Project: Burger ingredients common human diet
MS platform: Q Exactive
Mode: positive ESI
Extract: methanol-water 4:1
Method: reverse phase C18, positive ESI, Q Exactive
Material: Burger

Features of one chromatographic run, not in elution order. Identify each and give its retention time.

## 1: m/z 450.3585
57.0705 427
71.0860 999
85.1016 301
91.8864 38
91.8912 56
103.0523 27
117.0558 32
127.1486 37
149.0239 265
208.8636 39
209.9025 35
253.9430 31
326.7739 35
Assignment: The ion is C27H48NO4+. Likely class: Benzene and substituted derivatives. Eluted at 12.54 min.
Peak formulas, by exact mass: 149.0239 C8H5O3+; 85.1016 C6H13+; 71.0860 C5H11+; 57.0705 C4H9+

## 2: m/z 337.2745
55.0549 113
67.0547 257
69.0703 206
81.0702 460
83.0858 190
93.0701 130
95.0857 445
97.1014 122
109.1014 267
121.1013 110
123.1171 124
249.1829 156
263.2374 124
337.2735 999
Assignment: The ion is C21H37O3+. Eluted at 11.07 min.
Peak formulas, by exact mass: 337.2735 precursor; 263.2374 C18H31O+ (C3H6O2 lost); 123.1171 C9H15+; 121.1013 C9H13+; 109.1014 C8H13+; 97.1014 C7H13+; 95.0857 C7H11+; 93.0701 C7H9+; 83.0858 C6H11+; 81.0702 C6H9+; 69.0703 C5H9+; 67.0547 C5H7+; 55.0549 C4H7+

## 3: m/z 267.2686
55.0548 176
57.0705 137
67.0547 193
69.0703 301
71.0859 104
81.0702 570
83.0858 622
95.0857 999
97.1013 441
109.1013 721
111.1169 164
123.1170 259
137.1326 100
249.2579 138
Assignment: The ion is C18H35O+. Likely class: Fatty Acyls. Eluted at 11.59 min.
Peak formulas, by exact mass: 249.2579 C18H33+ (H2O lost); 137.1326 C10H17+ (C8H18O lost); 123.1170 C9H15+ (C9H20O lost); 111.1169 C8H15+ (C10H20O lost); 109.1013 C8H13+ (C10H22O lost); 97.1013 C7H13+ (C11H22O lost); 95.0857 C7H11+ (C11H24O lost); 83.0858 C6H11+ (C12H24O lost); 81.0702 C6H9+ (C12H26O lost); 71.0859 C5H11+ (C13H24O lost); 69.0703 C5H9+ (C13H26O lost); 67.0547 C5H7+; 57.0705 C4H9+; 55.0548 C4H7+

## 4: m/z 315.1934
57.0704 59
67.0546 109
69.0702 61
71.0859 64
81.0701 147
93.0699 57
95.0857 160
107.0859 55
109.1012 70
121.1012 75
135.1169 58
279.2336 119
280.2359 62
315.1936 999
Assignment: The ion is C18H28NaO3+. Another ion of the same compound would help confirm this. Eluted at 11.04 min.
Peak formulas, by exact mass: 315.1936 precursor; 135.1169 C10H15+ (C8H13NaO3 lost); 121.1012 C9H13+ (C9H15NaO3 lost); 109.1012 C8H13+; 107.0859 C8H11+; 95.0857 C7H11+; 93.0699 C7H9+; 81.0701 C6H9+; 71.0859 C5H11+; 69.0702 C5H9+; 67.0546 C5H7+; 57.0704 C4H9+

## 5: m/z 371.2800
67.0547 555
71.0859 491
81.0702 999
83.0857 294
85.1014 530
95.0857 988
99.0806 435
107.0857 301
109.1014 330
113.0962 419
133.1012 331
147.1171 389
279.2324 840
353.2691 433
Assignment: The ion is C21H39O5+. Eluted at 9.69 min.
Peak formulas, by exact mass: 353.2691 C21H37O4+ (H2O lost); 279.2324 C18H31O2+ (C3H8O3 lost); 147.1171 C11H15+; 133.1012 C10H13+; 113.0962 C7H13O+; 109.1014 C8H13+; 107.0857 C8H11+; 99.0806 C6H11O+; 95.0857 C7H11+; 85.1014 C6H13+; 83.0857 C6H11+; 81.0702 C6H9+; 71.0859 C5H11+; 67.0547 C5H7+

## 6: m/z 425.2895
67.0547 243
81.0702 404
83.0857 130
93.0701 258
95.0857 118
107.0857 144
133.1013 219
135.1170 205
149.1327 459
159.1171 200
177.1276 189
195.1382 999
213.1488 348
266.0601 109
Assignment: The ion is C24H41O6+. Eluted at 8.19 min.
Peak formulas, by exact mass: 213.1488 C12H21O3+; 195.1382 C12H19O2+; 177.1276 C12H17O+; 159.1171 C12H15+; 149.1327 C11H17+; 135.1170 C10H15+; 133.1013 C10H13+; 107.0857 C8H11+; 95.0857 C7H11+; 93.0701 C7H9+; 83.0857 C6H11+; 81.0702 C6H9+; 67.0547 C5H7+

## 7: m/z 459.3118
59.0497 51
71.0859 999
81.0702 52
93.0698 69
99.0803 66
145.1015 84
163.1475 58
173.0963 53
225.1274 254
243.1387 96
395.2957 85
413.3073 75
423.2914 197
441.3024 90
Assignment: The ion is C28H43O5+. Eluted at 10.00 min.
Peak formulas, by exact mass: 423.2914 C28H39O3+ (2 H2O lost); 395.2957 C27H39O2+ (CH2O2 + H2O lost); 243.1387 C16H19O2+; 225.1274 C16H17O+; 173.0963 C12H13O+; 163.1475 C12H19+; 145.1015 C11H13+; 99.0803 C6H11O+; 93.0698 C7H9+; 81.0702 C6H9+; 71.0859 C5H11+; 59.0497 C3H7O+

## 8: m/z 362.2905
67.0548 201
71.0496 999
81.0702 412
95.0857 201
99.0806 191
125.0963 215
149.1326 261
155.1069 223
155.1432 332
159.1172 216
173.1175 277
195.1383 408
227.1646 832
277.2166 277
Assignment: Ion C19H40NO5+, likely [M+NH4]+ of C19H36O5; structure open. Likely class: Fatty Acyls. Eluted at 9.28 min.
Peak formulas, by exact mass: 277.2166 C18H29O2+ (CH11NO3 lost); 195.1383 C12H19O2+ (C7H21NO3 lost); 173.1175 C9H17O3+ (C10H23NO2 lost); 159.1172 C12H15+; 155.1432 C10H19O+; 155.1069 C9H15O2+; 149.1326 C11H17+; 125.0963 C8H13O+; 99.0806 C6H11O+; 95.0857 C7H11+; 81.0702 C6H9+; 71.0496 C4H7O+; 67.0548 C5H7+

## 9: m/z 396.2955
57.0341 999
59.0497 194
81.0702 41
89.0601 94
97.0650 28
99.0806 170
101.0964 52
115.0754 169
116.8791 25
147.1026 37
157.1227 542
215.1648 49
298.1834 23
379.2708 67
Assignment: Ion C19H42NO7+, likely [M+NH4]+ of C19H38O7; structure open. Likely class: Organooxygen compounds. Eluted at 7.94 min.
Chance of each structure for C19H38O7 [M+NH4]+: C=CCOCC(C)OCC(C)OCC(C)OCC(C)OCCOCCO (in silico), p=0.11; C=CCOCC(C)OCC(C)OCC(C)OCC(C)OCC(O)COC (in silico), p=0.08; not listed, p=0.81
Peak formulas, by exact mass: 379.2708 C19H39O7+ (NH3 lost); 215.1648 C12H23O3+ (C7H19NO4 lost); 157.1227 C9H17O2+; 115.0754 C6H11O2+; 101.0964 C6H13O+; 99.0806 C6H11O+; 89.0601 C4H9O2+; 81.0702 C6H9+; 59.0497 C3H7O+; 57.0341 C3H5O+

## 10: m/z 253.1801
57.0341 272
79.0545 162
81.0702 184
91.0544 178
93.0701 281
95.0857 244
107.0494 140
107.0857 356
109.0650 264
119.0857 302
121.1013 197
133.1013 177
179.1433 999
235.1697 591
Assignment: Level 3: related to FA 18:3;O, with -C3H6 (-42.0470 Da). (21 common, 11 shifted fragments) That gives C15H24O3 ([M+H]+). Likely change: C3H6 fewer (shorter chain). The link is tentative. Eluted at 10.18 min.
Peak formulas, by exact mass: 235.1697 C15H23O2+ (H2O lost); 179.1433 C12H19O+ (C3H6O2 lost); 133.1013 C10H13+ (C5H12O3 lost); 121.1013 C9H13+ (C6H12O3 lost); 119.0857 C9H11+ (C6H14O3 lost); 109.0650 C7H9O+ (C8H16O2 lost); 107.0857 C8H11+ (C7H14O3 lost); 107.0494 C7H7O+ (C8H18O2 lost); 95.0857 C7H11+ (C8H14O3 lost); 93.0701 C7H9+ (C8H16O3 lost); 91.0544 C7H7+ (C8H18O3 lost); 81.0702 C6H9+ (C9H16O3 lost); 79.0545 C6H7+ (C9H18O3 lost); 57.0341 C3H5O+ (C12H20O2 lost)

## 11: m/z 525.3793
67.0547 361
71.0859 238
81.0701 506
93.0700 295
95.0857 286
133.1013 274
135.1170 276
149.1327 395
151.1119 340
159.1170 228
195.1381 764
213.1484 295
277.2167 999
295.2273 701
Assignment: The ion is C30H53O7+. Another ion of the same compound would help confirm this. Eluted at 8.18 min.
Peak formulas, by exact mass: 295.2273 C18H31O3+; 277.2167 C18H29O2+; 213.1484 C12H21O3+; 195.1381 C12H19O2+; 159.1170 C12H15+; 151.1119 C10H15O+; 149.1327 C11H17+; 135.1170 C10H15+; 133.1013 C10H13+; 95.0857 C7H11+; 93.0700 C7H9+; 81.0701 C6H9+; 71.0859 C5H11+; 67.0547 C5H7+

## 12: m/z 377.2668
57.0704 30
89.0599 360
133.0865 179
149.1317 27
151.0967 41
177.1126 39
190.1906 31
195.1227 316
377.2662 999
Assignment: The ion is C21H38NaO4+. Another ion of the same compound would help confirm this. Eluted at 11.67 min.
Peak formulas, by exact mass: 377.2662 precursor; 151.0967 C6H15O4+; 57.0704 C4H9+

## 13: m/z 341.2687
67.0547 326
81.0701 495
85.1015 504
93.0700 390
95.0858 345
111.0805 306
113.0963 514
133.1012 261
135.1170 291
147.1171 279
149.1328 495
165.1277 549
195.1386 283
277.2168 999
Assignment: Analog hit: Sterebin A | CC(=O)C=CC1C(C)(O)C(O)C(O)C2C(C)(C)CCCC21C | [M+H]+ | delta +30.0470 | +C2H6. (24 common, 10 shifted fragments) Formula C20H36O4, [M+H]+. The link is tentative. Eluted at 10.15 min.
Peak formulas, by exact mass: 165.1277 C11H17O+ (C9H20O3 lost); 149.1328 C11H17+ (C9H20O4 lost); 147.1171 C11H15+ (C9H22O4 lost); 135.1170 C10H15+; 133.1012 C10H13+; 113.0963 C7H13O+; 111.0805 C7H11O+; 95.0858 C7H11+; 93.0700 C7H9+; 85.1015 C6H13+; 81.0701 C6H9+; 67.0547 C5H7+
